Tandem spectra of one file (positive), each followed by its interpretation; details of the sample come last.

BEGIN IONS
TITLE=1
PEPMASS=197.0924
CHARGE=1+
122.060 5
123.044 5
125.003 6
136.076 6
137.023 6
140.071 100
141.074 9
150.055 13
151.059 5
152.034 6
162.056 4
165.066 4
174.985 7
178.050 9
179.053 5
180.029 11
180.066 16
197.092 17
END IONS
Composition C9H13N2O3+; not identified further. Retention 36 s.
Peak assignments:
  122.060 = C7H8NO+ (loss of C2H5NO2)
  123.044 = C7H7O2+ (loss of C2H6N2O)
  136.076 = C8H10NO+ (loss of CH3NO2)
  137.023 = C7H5O3+ (loss of C2H8N2)
  140.071 = C7H10NO2+ (loss of C2H3NO)
  150.055 = C8H8NO2+ (loss of CH5NO)
  152.034 = C7H6NO3+ (loss of C2H7N)
  162.056 = C9H8NO2+ (loss of H2O + NH3)
  165.066 = C8H9N2O2+ (loss of CH4O)
  180.066 = C9H10NO3+ (loss of NH3)
  197.092 = C9H13N2O3+ (precursor)

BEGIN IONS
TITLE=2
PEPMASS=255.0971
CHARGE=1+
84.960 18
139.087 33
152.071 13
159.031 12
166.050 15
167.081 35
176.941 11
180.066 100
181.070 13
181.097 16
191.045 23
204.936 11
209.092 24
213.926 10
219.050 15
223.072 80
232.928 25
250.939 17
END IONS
Composition C11H15N2O5+; not identified further. Retention 33 s.
Peak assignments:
  139.087 = C7H11N2O+ (loss of C4H4O4)
  152.071 = C8H10NO2+ (loss of C3H5NO3)
  159.031 = C9H5NO2+•
  166.050 = C8H8NO3+ (loss of C3H7NO2)
  167.081 = C8H11N2O2+ (loss of C3H4O3)
  180.066 = C9H10NO3+ (loss of C2H5NO2)
  181.097 = C9H13N2O2+ (loss of C2H2O3)
  191.045 = C9H7N2O3+ (loss of C2H8O2)
  209.092 = C10H13N2O3+ (loss of CH2O2)
  223.072 = C10H11N2O4+ (loss of CH4O)

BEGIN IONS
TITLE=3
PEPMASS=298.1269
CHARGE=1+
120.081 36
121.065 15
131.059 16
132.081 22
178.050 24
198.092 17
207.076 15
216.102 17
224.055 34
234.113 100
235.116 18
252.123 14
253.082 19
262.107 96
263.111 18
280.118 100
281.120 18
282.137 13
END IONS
Likely formula C14H19NO6 ([M+H]+, ion C14H20NO6+). Class: Carboxylic acids and derivatives. Retention 33 s.
Structure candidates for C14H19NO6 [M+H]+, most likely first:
  O=C(O)C(Cc1ccccc1)NCC1(O)OCC(O)C1O 0.24
  O=C(O)C(Cc1ccccc1)NCC(=O)C(O)C(O)CO 0.19
  not listed 0.57
Peak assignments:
  120.081 = C8H10N+ (loss of C6H10O6)
  121.065 = C8H9O+ (loss of C6H11NO5)
  132.081 = C9H10N+ (loss of C5H10O6)
  178.050 = C9H8NO3+ (loss of C5H12O3)
  198.092 = C13H12NO+ (loss of CH8O5)
  216.102 = C13H14NO2+ (loss of CH6O4)
  224.055 = C10H10NO5+ (loss of C4H10O)
  234.113 = C13H16NO3+ (loss of CH2O2 + H2O)
  252.123 = C13H18NO4+ (loss of CH2O2)
  262.107 = C14H16NO4+ (loss of 2 H2O)
  280.118 = C14H18NO5+ (loss of H2O)

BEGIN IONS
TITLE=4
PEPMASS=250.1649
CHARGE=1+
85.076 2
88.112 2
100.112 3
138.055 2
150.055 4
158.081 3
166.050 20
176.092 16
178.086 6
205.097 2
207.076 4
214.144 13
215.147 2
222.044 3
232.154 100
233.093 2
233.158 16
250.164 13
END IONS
Likely formula C11H23NO5 ([M+H]+, ion C11H24NO5+). Retention 32 s.
Structure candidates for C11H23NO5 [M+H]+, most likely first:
  3-[butyl(methyl)amino]-6-(hydroxymethyl)oxane-2,4,5-triol, CCCCN(C)C1C(O)OC(CO)C(O)C1O 0.15
  not listed 0.85
Peak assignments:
  176.092 = C7H14NO4+ (loss of C4H10O)
  214.144 = C11H20NO3+ (loss of 2 H2O)
  232.154 = C11H22NO4+ (loss of H2O)
  250.164 = C11H24NO5+ (precursor)

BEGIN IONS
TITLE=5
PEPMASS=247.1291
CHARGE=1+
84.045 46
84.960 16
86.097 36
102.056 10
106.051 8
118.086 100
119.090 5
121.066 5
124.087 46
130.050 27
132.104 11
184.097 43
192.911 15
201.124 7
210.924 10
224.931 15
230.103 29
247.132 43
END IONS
Likely formula C10H18N2O5 ([M+H]+, ion C10H19N2O5+). Class: Carboxylic acids and derivatives. Retention 31 s.
Structure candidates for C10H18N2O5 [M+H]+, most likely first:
  gamma-glutamylvaline, CC(C)C(NC(=O)CCC(N)C(=O)O)C(=O)O 0.22
  2-amino-5-[[(1S)-1-carboxybutyl]amino]-5-oxopentanoic acid, CCCC(NC(=O)CCC(N)C(=O)O)C(=O)O 0.15
  not listed 0.63
Peak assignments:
  84.045 = C4H6NO+ (loss of C6H13NO4)
  86.097 = C5H12N+ (loss of C5H7NO5)
  102.056 = C4H8NO2+ (loss of C6H11NO3)
  106.051 = C3H8NO3+ (loss of C7H11NO2)
  118.086 = C5H12NO2+ (loss of C5H7NO3)
  121.066 = C8H9O+ (loss of C2H10N2O4)
  130.050 = C5H8NO3+ (loss of C5H11NO2)
  184.097 = C9H14NO3+ (loss of CH5NO2)
  201.124 = C9H17N2O3+ (loss of CH2O2)
  230.103 = C10H16NO5+ (loss of NH3)

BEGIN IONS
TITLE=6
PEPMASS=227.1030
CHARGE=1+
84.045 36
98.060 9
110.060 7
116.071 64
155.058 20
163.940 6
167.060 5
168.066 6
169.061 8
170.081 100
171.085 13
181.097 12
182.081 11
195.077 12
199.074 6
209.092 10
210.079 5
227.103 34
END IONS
Likely formula C10H14N2O4 ([M+H]+, ion C10H15N2O4+). Retention 33 s.
Peak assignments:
  84.045 = C4H6NO+ (loss of C6H9NO3)
  98.060 = C5H8NO+ (loss of C5H7NO3)
  110.060 = C6H8NO+ (loss of C4H7NO3)
  116.071 = C5H10NO2+ (loss of C5H5NO2)
  155.058 = C7H9NO3+•
  168.066 = C8H10NO3+ (loss of C2H5NO)
  169.061 = C7H9N2O3+ (loss of C3H6O)
  170.081 = C8H12NO3+ (loss of C2H3NO)
  181.097 = C9H13N2O2+ (loss of CH2O2)
  182.081 = C9H12NO3+ (loss of CH3NO)
  195.077 = C9H11N2O3+ (loss of CH4O)
  209.092 = C10H13N2O3+ (loss of H2O)
  227.103 = C10H15N2O4+ (precursor)

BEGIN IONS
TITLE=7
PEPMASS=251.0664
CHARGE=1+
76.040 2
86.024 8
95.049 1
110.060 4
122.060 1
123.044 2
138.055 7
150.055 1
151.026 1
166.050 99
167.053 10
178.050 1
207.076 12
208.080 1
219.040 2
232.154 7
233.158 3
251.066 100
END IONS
Formula only (level 4): C11H10N2O5, [M+H]+. Retention 35 s.
Peak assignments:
  86.024 = C3H4NO2+ (loss of C8H7NO3)
  110.060 = C6H8NO+ (loss of C5H3NO4)
  138.055 = C7H8NO2+ (loss of C4H3NO3)
  166.050 = C8H8NO3+ (loss of C3H3NO2)
  207.076 = C10H11N2O3+ (loss of CO2)
  251.066 = C11H11N2O5+ (precursor)

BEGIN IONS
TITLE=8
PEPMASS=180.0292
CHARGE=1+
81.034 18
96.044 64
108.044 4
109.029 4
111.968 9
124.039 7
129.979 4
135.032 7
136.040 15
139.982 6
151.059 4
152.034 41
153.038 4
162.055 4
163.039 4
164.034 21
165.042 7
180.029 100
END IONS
Composition C8H6NO4+; not identified further. Retention 43 s.
Structure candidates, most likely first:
  7-hydroxy-4H-1,4-benzoxazine-2,3-dione, O=c1[nH]c2ccc(O)cc2oc1=O as [M+H]+ 0.09
  TRIBOA, O=C1C(O)Oc2cc(O)ccc2N1O as [M+H-H2O]+ 0.06
  not listed 0.85
Peak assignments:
  81.034 = C5H5O+ (loss of C3HNO3)
  96.044 = C5H6NO+ (loss of C3O3)
  108.044 = C6H6NO+ (loss of C2O3)
  109.029 = C6H5O2+ (loss of C2HNO2)
  124.039 = C6H6NO2+ (loss of C2O2)
  135.032 = C7H5NO2+•
  136.040 = C7H6NO2+ (loss of CO2)
  152.034 = C7H6NO3+ (loss of CO)
  180.029 = C8H6NO4+ (precursor)

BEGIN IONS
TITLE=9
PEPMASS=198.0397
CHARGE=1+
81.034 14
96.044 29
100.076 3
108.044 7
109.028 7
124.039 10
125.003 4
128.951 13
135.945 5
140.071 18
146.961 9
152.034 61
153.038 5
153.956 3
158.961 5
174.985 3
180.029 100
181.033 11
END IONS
Likely formula C8H7NO5 ([M+H]+, ion C8H8NO5+). Retention 44 s.
Structure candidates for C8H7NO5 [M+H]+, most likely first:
  TRIBOA, O=C1C(O)Oc2cc(O)ccc2N1O 0.20
  not listed 0.80
Peak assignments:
  81.034 = C5H5O+ (loss of C3H3NO4)
  96.044 = C5H6NO+ (loss of C3H2O4)
  108.044 = C6H6NO+ (loss of C2H2O4)
  109.028 = C6H5O2+ (loss of C2H3NO3)
  124.039 = C6H6NO2+ (loss of C2H2O3)
  152.034 = C7H6NO3+ (loss of CH2O2)
  180.029 = C8H6NO4+ (loss of H2O)

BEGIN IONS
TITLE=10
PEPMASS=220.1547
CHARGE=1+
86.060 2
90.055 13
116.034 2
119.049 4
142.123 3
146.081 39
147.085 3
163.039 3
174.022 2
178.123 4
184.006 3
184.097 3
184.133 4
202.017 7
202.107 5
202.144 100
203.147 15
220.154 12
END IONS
Likely formula C10H21NO4 ([M+H]+, ion C10H22NO4+). Retention 32 s.
Peak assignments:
  90.055 = C3H8NO2+ (loss of C7H14O2)
  119.049 = C8H7O+ (loss of C2H15NO3)
  146.081 = C6H12NO3+ (loss of C4H10O)
  202.144 = C10H20NO3+ (loss of H2O)
  220.154 = C10H22NO4+ (precursor)

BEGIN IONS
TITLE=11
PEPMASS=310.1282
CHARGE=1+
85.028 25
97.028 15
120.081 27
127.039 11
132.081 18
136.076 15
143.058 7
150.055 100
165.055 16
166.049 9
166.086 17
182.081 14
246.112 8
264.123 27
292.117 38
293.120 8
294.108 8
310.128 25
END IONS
Ion formula probably C15H20NO6+. Retention 32 s.
Peak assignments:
  85.028 = C4H5O2+
  97.028 = C5H5O2+
  120.081 = C8H10N+ (loss of C7H10O6)
  127.039 = C6H7O3+ (loss of C9H13NO3)
  132.081 = C9H10N+ (loss of C6H10O6)
  136.076 = C8H10NO+ (loss of C7H10O5)
  150.055 = C8H8NO2+ (loss of C7H12O4)
  165.055 = C9H9O3+ (loss of C6H11NO3)
  166.049 = C8H8NO3+ (loss of C7H12O3)
  166.086 = C9H12NO2+ (loss of C6H8O4)
  182.081 = C9H12NO3+ (loss of C6H8O3)
  246.112 = C14H16NO3+ (loss of CH2O2 + H2O)
  264.123 = C14H18NO4+ (loss of CH2O2)
  292.117 = C15H18NO5+ (loss of H2O)
  310.128 = C15H20NO6+ (precursor)

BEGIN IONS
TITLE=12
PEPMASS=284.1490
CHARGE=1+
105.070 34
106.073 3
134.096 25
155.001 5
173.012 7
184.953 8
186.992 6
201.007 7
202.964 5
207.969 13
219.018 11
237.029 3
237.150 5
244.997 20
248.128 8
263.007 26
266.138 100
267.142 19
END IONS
Likely formula C14H21NO5 ([M+H]+, ion C14H22NO5+). Retention 40 s.
Peak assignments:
  105.070 = C8H9+ (loss of C6H13NO5)
  134.096 = C9H12N+ (loss of C5H10O5)
  248.128 = C14H18NO3+ (loss of 2 H2O)
  266.138 = C14H20NO4+ (loss of H2O)

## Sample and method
Sample origin: Zea mays
MS platform: Q-Exactive
Preparation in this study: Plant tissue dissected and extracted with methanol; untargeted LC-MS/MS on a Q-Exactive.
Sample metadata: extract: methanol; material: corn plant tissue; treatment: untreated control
Data set: Corn-Bacillus Interaction V
